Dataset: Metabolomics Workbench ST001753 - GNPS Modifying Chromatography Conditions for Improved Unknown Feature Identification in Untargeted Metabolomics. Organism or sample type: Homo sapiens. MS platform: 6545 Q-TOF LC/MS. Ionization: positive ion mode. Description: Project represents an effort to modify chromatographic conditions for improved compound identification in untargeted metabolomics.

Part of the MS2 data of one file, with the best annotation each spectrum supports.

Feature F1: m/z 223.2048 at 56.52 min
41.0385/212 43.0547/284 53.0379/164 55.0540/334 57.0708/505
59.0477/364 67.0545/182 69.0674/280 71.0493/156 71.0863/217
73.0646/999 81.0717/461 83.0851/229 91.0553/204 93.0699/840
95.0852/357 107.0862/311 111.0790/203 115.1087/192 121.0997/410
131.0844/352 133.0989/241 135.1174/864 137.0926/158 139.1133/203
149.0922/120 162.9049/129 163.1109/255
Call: Likely formula C15H26O ([M+H]+, ion C15H27O+). (p = 1.00).
Assigned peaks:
  m/z 135.1174 C10H15+ (loss of C5H12O)
  m/z 121.0997 C9H13+
  m/z 111.0790 C7H11O+
  m/z 107.0862 C8H11+
  m/z 95.0852 C7H11+
  m/z 93.0699 C7H9+
  m/z 91.0553 C7H7+
  m/z 83.0851 C6H11+
  m/z 73.0646 C4H9O+
  m/z 71.0863 C5H11+
  m/z 71.0493 C4H7O+
  m/z 67.0545 C5H7+
  m/z 57.0708 C4H9+
  m/z 55.0540 C4H7+
  m/z 53.0379 C4H5+
  m/z 43.0547 C3H7+
  m/z 41.0385 C3H5+
Possible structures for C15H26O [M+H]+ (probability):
  nerolidol, C=CC(C)(O)CCC=C(C)CCC=C(C)C, p=0.16
  Cedrol, CC1CCC2C(C)(C)C3CC12CCC3(C)O, p=0.06
  Guaiol(-), CC1CCC(C(C)(C)O)CC2=C1CCC2C, p=0.06
  Bisabolol, CC(C)=CCCC(C)(O)C1CC=C(C)CC1, p=0.06
  other, p=0.66

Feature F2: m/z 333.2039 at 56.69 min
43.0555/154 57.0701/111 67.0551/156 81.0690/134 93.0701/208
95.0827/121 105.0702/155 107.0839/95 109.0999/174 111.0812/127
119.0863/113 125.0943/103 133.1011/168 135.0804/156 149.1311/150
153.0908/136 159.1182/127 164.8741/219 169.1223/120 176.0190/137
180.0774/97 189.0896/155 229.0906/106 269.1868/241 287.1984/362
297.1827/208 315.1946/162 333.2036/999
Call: Ion formula C20H29O4+; adduct and structure open. (p = 0.97).
Assigned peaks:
  m/z 333.2036 C20H29O4+ precursor
  m/z 315.1946 C20H27O3+ (loss of H2O)
  m/z 297.1827 C20H25O2+ (loss of 2 H2O)
  m/z 287.1984 C19H27O2+ (loss of CH2O2)
  m/z 189.0896 C12H13O2+
  m/z 169.1223 C10H17O2+
  m/z 153.0908 C9H13O2+
  m/z 149.1311 C11H17+
  m/z 135.0804 C9H11O+
  m/z 133.1011 C10H13+
  m/z 119.0863 C9H11+
  m/z 111.0812 C7H11O+
  m/z 109.0999 C8H13+
  m/z 105.0702 C8H9+
  m/z 93.0701 C7H9+
  m/z 81.0690 C6H9+
  m/z 67.0551 C5H7+
  m/z 57.0701 C4H9+

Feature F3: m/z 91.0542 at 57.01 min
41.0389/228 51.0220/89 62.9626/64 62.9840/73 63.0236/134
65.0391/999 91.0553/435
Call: Ion formula C7H7+; adduct and structure open. (p = 0.99).
Assigned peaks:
  m/z 91.0553 C7H7+ precursor
  m/z 65.0391 C5H5+ (loss of C2H2)
  m/z 63.0236 C5H3+ (loss of C2H4)
  m/z 51.0220 C4H3+ (loss of C3H4)
  m/z 41.0389 C3H5+ (loss of C4H2)

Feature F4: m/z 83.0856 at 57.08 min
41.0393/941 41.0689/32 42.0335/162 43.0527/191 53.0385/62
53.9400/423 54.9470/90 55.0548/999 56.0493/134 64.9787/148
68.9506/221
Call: Ion formula C6H11+; adduct and structure open. (p = 0.94).
Assigned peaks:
  m/z 55.0548 C4H7+ (loss of C2H4)
  m/z 53.0385 C4H5+ (loss of C2H6)
  m/z 41.0393 C3H5+ (loss of C3H6)

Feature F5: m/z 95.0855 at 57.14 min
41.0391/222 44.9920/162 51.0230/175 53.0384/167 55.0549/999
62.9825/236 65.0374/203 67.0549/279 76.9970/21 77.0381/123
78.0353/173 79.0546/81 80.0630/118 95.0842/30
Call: Ion formula C7H11+; adduct and structure open. (p = 1.00).
Assigned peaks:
  m/z 95.0842 C7H11+ precursor
  m/z 79.0546 C6H7+ (loss of CH4)
  m/z 67.0549 C5H7+ (loss of C2H4)
  m/z 65.0374 C5H5+ (loss of C2H6)
  m/z 55.0549 C4H7+ (loss of C3H4)
  m/z 53.0384 C4H5+ (loss of C3H6)
  m/z 51.0230 C4H3+ (loss of C3H8)
  m/z 41.0391 C3H5+ (loss of C4H6)

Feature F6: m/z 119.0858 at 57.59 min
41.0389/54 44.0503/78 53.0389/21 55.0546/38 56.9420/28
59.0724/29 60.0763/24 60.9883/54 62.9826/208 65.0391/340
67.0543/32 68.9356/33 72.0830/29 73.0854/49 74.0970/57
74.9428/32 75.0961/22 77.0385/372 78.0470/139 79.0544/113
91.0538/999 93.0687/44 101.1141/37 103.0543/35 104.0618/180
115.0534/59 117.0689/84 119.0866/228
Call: Ion formula C9H11+; adduct and structure open. Likely class: Benzene and substituted derivatives. (p = 1.00).
Assigned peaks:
  m/z 119.0866 C9H11+ precursor
  m/z 93.0687 C7H9+ (loss of C2H2)
  m/z 91.0538 C7H7+ (loss of C2H4)
  m/z 79.0544 C6H7+ (loss of C3H4)
  m/z 77.0385 C6H5+ (loss of C3H6)
  m/z 65.0391 C5H5+ (loss of C4H6)
  m/z 41.0389 C3H5+ (loss of C6H6)

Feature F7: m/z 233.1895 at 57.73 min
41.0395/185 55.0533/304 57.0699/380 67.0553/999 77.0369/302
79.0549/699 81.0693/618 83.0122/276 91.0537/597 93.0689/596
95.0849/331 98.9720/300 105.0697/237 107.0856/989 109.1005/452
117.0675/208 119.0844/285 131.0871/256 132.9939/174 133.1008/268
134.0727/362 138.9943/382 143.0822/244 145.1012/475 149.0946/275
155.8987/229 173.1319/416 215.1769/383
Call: Ion formula C16H25O+; adduct and structure open. (p = 1.00).
Assigned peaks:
  m/z 173.1319 C13H17+ (loss of C3H8O)
  m/z 149.0946 C10H13O+ (loss of C6H12)
  m/z 145.1012 C11H13+ (loss of C5H12O)
  m/z 133.1008 C10H13+
  m/z 119.0844 C9H11+
  m/z 109.1005 C8H13+
  m/z 107.0856 C8H11+
  m/z 105.0697 C8H9+
  m/z 95.0849 C7H11+
  m/z 93.0689 C7H9+
  m/z 91.0537 C7H7+
  m/z 81.0693 C6H9+
  m/z 79.0549 C6H7+
  m/z 67.0553 C5H7+
  m/z 57.0699 C4H9+
  m/z 55.0533 C4H7+
  m/z 41.0395 C3H5+

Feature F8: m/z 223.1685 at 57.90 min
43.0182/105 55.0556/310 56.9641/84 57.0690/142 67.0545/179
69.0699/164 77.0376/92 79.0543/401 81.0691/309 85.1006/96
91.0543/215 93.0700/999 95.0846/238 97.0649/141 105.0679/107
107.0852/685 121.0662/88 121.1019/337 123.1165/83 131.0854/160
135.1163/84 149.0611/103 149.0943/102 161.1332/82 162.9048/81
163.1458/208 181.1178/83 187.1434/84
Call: Ion formula C14H23O2+; adduct and structure open. (p = 1.00).
Assigned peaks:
  m/z 161.1332 C12H17+ (loss of C2H6O2)
  m/z 135.1163 C10H15+ (loss of C4H8O2)
  m/z 123.1165 C9H15+
  m/z 121.1019 C9H13+
  m/z 107.0852 C8H11+
  m/z 97.0649 C6H9O+
  m/z 95.0846 C7H11+
  m/z 93.0700 C7H9+
  m/z 91.0543 C7H7+
  m/z 85.1006 C6H13+
  m/z 81.0691 C6H9+
  m/z 79.0543 C6H7+
  m/z 77.0376 C6H5+
  m/z 69.0699 C5H9+
  m/z 67.0545 C5H7+
  m/z 57.0690 C4H9+
  m/z 43.0182 C2H3O+

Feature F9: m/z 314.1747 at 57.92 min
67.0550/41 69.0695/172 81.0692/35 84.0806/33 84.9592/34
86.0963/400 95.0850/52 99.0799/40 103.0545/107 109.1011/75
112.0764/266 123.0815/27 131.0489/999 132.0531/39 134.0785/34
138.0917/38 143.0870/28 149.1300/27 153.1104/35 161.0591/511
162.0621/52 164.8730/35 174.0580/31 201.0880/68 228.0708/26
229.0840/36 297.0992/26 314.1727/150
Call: Ion formula C19H24NO3+; adduct and structure open. Likely class: Benzodioxoles. (p = 1.00).
Assigned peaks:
  m/z 314.1727 C19H24NO3+ precursor
  m/z 161.0591 C10H9O2+
  m/z 131.0489 C9H7O+
  m/z 112.0764 C6H10NO+
  m/z 109.1011 C8H13+
  m/z 103.0545 C8H7+
  m/z 99.0799 C6H11O+
  m/z 95.0850 C7H11+
  m/z 86.0963 C5H12N+
  m/z 69.0695 C5H9+
  m/z 67.0550 C5H7+

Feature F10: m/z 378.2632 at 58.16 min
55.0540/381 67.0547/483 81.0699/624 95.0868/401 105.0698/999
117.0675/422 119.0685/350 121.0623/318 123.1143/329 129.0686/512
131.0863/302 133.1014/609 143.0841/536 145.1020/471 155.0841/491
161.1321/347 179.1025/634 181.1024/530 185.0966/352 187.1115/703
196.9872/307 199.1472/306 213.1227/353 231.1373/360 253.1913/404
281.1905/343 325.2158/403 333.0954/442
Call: Ion formula C22H36NO4+; adduct and structure open. (p = 1.00).
Assigned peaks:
  m/z 325.2158 C22H29O2+ (loss of 2 H2O + NH3)
  m/z 281.1905 C20H25O+ (loss of C2H11NO3)
  m/z 231.1373 C15H19O2+
  m/z 199.1472 C15H19+
  m/z 187.1115 C13H15O+
  m/z 185.0966 C13H13O+
  m/z 161.1321 C12H17+
  m/z 155.0841 C12H11+
  m/z 145.1020 C11H13+
  m/z 143.0841 C11H11+
  m/z 133.1014 C10H13+
  m/z 131.0863 C10H11+
  m/z 129.0686 C10H9+
  m/z 105.0698 C8H9+
  m/z 81.0699 C6H9+
  m/z 67.0547 C5H7+
  m/z 55.0540 C4H7+

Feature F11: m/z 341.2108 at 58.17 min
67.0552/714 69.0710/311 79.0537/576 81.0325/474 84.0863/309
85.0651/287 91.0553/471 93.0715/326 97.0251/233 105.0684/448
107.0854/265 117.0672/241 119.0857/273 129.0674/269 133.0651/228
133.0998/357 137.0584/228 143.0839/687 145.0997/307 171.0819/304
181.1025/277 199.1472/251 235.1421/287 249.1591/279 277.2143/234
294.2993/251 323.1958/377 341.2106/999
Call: Ion formula C22H29O3+; adduct and structure open. (p = 0.98).
Assigned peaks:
  m/z 341.2106 C22H29O3+ precursor
  m/z 199.1472 C15H19+
  m/z 145.0997 C11H13+
  m/z 143.0839 C11H11+
  m/z 137.0584 C8H9O2+
  m/z 133.0998 C10H13+
  m/z 133.0651 C9H9O+
  m/z 119.0857 C9H11+
  m/z 107.0854 C8H11+
  m/z 105.0684 C8H9+
  m/z 91.0553 C7H7+
  m/z 85.0651 C5H9O+
  m/z 81.0325 C5H5O+
  m/z 79.0537 C6H7+
  m/z 69.0710 C5H9+
  m/z 67.0552 C5H7+

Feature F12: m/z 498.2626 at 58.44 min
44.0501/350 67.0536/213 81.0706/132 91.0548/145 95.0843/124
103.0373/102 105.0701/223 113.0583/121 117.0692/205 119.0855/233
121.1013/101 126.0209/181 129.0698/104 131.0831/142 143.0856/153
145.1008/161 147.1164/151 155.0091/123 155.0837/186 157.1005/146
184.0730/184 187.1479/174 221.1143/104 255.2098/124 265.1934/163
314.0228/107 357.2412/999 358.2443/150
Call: Formula only (level 4): ion C25H41NO7P+; adduct uncertain.
Assigned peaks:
  m/z 357.2412 C23H33O3+
  m/z 255.2098 C19H27+
  m/z 187.1479 C14H19+
  m/z 184.0730 C5H15NO4P+
  m/z 157.1005 C12H13+
  m/z 155.0837 C5H16O3P+
  m/z 155.0091 C3H8O5P+
  m/z 147.1164 C11H15+
  m/z 145.1008 C11H13+
  m/z 143.0856 C11H11+
  m/z 129.0698 C10H9+
  m/z 121.1013 C9H13+
  m/z 119.0855 C9H11+
  m/z 117.0692 C9H9+
  m/z 113.0583 C6H9O2+
  m/z 105.0701 C8H9+
  m/z 95.0843 C7H11+
  m/z 91.0548 C7H7+
  m/z 81.0706 C6H9+
  m/z 67.0536 C5H7+
  m/z 44.0501 C2H6N+

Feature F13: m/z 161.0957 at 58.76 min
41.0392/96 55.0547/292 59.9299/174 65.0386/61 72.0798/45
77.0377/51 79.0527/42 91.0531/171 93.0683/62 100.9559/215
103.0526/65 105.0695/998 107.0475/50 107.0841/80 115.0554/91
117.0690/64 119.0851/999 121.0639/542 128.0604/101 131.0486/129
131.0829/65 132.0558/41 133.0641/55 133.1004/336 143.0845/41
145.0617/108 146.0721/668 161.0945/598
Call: Ion formula C11H13O+; adduct and structure open. (p = 1.00).
Assigned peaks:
  m/z 161.0945 C11H13O+ precursor
  m/z 143.0845 C11H11+ (loss of H2O)
  m/z 133.1004 C10H13+ (loss of CO)
  m/z 133.0641 C9H9O+ (loss of C2H4)
  m/z 131.0486 C9H7O+ (loss of C2H6)
  m/z 121.0639 C8H9O+ (loss of C3H4)
  m/z 119.0851 C9H11+ (loss of C2H2O)
  m/z 117.0690 C9H9+ (loss of C2H4O)
  m/z 107.0841 C8H11+ (loss of C3H2O)
  m/z 105.0695 C8H9+ (loss of C3H4O)
  m/z 91.0531 C7H7+ (loss of C4H6O)
  m/z 77.0377 C6H5+ (loss of C5H8O)
  m/z 65.0386 C5H5+ (loss of C6H8O)
  m/z 55.0547 C4H7+
  m/z 41.0392 C3H5+

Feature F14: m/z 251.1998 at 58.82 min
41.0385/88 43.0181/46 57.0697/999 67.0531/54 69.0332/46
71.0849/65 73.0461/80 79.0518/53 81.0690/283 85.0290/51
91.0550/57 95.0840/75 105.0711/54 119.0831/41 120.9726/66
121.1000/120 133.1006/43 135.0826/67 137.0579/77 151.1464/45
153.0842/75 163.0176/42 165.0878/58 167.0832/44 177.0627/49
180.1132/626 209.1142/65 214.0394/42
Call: Ion formula C16H27O2+; adduct and structure open. (p = 0.99).
Assigned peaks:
  m/z 133.1006 C10H13+
  m/z 121.1000 C9H13+
  m/z 91.0550 C7H7+
  m/z 85.0290 C4H5O2+
  m/z 81.0690 C6H9+
  m/z 71.0849 C5H11+
  m/z 69.0332 C4H5O+
  m/z 67.0531 C5H7+
  m/z 57.0697 C4H9+
  m/z 43.0181 C2H3O+
  m/z 41.0385 C3H5+
Possible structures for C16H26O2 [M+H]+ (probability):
  Sclareolide, CC1(C)CCCC2(C)C1CCC1(C)OC(=O)CC12, p=0.06
  CC1CC(C2CC(C)C3OC3(C)C2)CC2(C)OC12, p=0.04
  other, p=0.90

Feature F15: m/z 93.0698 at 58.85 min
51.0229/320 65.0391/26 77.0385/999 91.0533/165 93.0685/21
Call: Ion formula C7H9+; adduct and structure open. (p = 1.00).
Assigned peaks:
  m/z 93.0685 C7H9+ precursor
  m/z 77.0385 C6H5+ (loss of CH4)
  m/z 51.0229 C4H3+ (loss of C3H6)

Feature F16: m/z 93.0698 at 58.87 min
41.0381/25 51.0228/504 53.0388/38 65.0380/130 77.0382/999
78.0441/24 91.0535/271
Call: Ion formula C7H9+; adduct and structure open. (p = 1.00).
Assigned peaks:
  m/z 77.0382 C6H5+ (loss of CH4)
  m/z 65.0380 C5H5+ (loss of C2H4)
  m/z 51.0228 C4H3+ (loss of C3H6)

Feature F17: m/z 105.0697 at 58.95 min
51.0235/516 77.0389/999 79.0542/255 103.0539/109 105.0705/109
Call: Ion formula C8H9+; adduct and structure open. (p = 1.00).
Assigned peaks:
  m/z 105.0705 C8H9+ precursor
  m/z 79.0542 C6H7+ (loss of C2H2)
  m/z 77.0389 C6H5+ (loss of C2H4)
  m/z 51.0235 C4H3+ (loss of C4H6)

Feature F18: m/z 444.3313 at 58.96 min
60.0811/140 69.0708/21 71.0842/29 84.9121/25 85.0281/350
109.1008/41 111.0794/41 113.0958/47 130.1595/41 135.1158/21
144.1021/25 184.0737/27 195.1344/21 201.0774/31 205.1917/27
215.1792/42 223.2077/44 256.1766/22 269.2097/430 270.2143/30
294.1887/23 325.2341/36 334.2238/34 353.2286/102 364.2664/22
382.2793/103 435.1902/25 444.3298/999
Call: [M+H]+ of CAR 17:1;O2, C24H45NO6 (rule-based lipid annotation). The places of the oxygens and of any double bond are not determined.
Assigned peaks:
  m/z 444.3298 C24H46NO6+ precursor
  m/z 364.2664 C18H38NO6+ (loss of C6H8)
  m/z 334.2238 C16H32NO6+
  m/z 325.2341 C19H33O4+
  m/z 294.1887 C13H28NO6+
  m/z 269.2097 C16H29O3+
  m/z 215.1792 C16H23+
  m/z 144.1021 C7H14NO2+
  m/z 135.1158 C10H15+
  m/z 130.1595 C8H20N+
  m/z 113.0958 C7H13O+
  m/z 111.0794 C7H11O+
  m/z 109.1008 C8H13+
  m/z 85.0281 C4H5O2+
  m/z 71.0842 C5H11+
  m/z 69.0708 C5H9+
  m/z 60.0811 C3H10N+

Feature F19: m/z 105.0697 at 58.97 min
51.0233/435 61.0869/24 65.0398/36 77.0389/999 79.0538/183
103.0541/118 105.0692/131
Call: Ion formula C8H9+; adduct and structure open. (p = 1.00).
Assigned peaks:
  m/z 105.0692 C8H9+ precursor
  m/z 79.0538 C6H7+ (loss of C2H2)
  m/z 77.0389 C6H5+ (loss of C2H4)
  m/z 51.0233 C4H3+ (loss of C4H6)

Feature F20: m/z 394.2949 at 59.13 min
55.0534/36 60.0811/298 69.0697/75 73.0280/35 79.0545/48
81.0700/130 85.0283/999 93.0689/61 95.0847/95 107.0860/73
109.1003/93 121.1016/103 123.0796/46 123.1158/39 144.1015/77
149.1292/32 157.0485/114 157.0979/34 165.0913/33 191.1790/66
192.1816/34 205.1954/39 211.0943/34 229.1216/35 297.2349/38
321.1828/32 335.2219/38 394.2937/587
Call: [M+H]+ of CAR 16:3, C23H39NO4 (rule-based lipid annotation).
Assigned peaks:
  m/z 394.2937 C23H40NO4+ precursor
  m/z 191.1790 C14H23+
  m/z 157.0485 C7H9O4+
  m/z 144.1015 C7H14NO2+
  m/z 123.0796 C8H11O+
  m/z 121.1016 C9H13+
  m/z 109.1003 C8H13+
  m/z 107.0860 C8H11+
  m/z 95.0847 C7H11+
  m/z 93.0689 C7H9+
  m/z 85.0283 C4H5O2+
  m/z 81.0700 C6H9+
  m/z 79.0545 C6H7+
  m/z 69.0697 C5H9+
  m/z 60.0811 C3H10N+
